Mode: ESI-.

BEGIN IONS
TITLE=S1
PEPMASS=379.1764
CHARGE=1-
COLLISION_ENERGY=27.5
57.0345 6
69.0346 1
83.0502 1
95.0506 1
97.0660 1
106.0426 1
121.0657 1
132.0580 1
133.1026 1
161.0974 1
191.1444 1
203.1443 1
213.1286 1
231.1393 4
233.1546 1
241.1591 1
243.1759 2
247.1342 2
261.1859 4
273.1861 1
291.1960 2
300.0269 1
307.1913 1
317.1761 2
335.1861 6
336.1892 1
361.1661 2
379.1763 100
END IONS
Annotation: Ion C20H27O7-, likely [M-H]- of C20H28O7; structure open. (p = 0.99).
Peak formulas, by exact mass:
- 57.0345 C3H5O-
- 69.0346 C4H5O-
- 83.0502 C5H7O-
- 95.0506 C6H7O-
- 97.0660 C6H9O-
- 106.0426 C7H6O-•
- 121.0657 C8H9O-
- 133.1026 C10H13-
- 161.0974 C11H13O-
- 191.1444 C13H19O- (C7H8O6 lost)
- 203.1443 C14H19O- (C6H8O6 lost)
- 213.1286 C15H17O- (C5H10O6 lost)
- 231.1393 C15H19O2- (C5H8O5 lost)
- 233.1546 C15H21O2- (C5H6O5 lost)
- 241.1591 C17H21O- (C3H6O6 lost)
- 243.1759 C17H23O- (C3H4O6 lost)
- 247.1342 C15H19O3- (C5H8O4 lost)
- 261.1859 C17H25O2- (C3H2O5 lost)
- 273.1861 C18H25O2- (C2H2O5 lost)
- 291.1960 C18H27O3- (C2O4 lost)
- 307.1913 C18H27O4- (C2O3 lost)
- 317.1761 C19H25O4- (CH2O3 lost)
- 335.1861 C19H27O5- (CO2 lost)
- 361.1661 C20H25O6- (H2O lost)
- 379.1763 C20H27O7- (precursor)
Chance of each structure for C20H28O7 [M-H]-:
- CC1(C(=O)O)CCCC2(C=O)C1C(C(=O)O)C13CC(CO)C(O)(CCC21)C3, p=0.13
- CC1(C(=O)O)CCCC2(C(=O)O)C1C(C(=O)O)C13CC(CO)C(CCC12)C3 (in silico), p=0.04
- not listed, p=0.83

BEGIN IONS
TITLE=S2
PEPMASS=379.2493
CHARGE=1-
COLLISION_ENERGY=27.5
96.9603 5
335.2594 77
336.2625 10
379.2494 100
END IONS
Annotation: Ion C22H35O5-, likely [M-H]- of C22H36O5; structure open. (p = 0.91).
Peak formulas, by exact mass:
- 335.2594 C21H35O3- (CO2 lost)
- 379.2494 C22H35O5- (precursor)
Chance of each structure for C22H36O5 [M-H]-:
- CCCCC(C)CCC=CC1CCC(=O)C1CCCCC(O)=C(O)C(=O)O, p=0.16
- CCCCC(C)(C)CC=CC1CCC(=O)C1CCCCC(O)=C(O)C(=O)O, p=0.09
- 2,3,4-trihydroxy-6-pentadecylbenzoic acid, CCCCCCCCCCCCCCCc1cc(O)c(O)c(O)c1C(=O)O, p=0.08
- not listed, p=0.67

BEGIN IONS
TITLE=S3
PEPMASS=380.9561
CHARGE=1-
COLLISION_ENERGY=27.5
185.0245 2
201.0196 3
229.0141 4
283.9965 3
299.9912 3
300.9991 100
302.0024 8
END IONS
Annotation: Ion C14H5O11S-, likely [M-H]- of C14H6O11S; structure open. (p = 0.99).

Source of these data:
Organism listed for the study: Callistemon rigidus
Acquired on: Q Exactive
Dataset: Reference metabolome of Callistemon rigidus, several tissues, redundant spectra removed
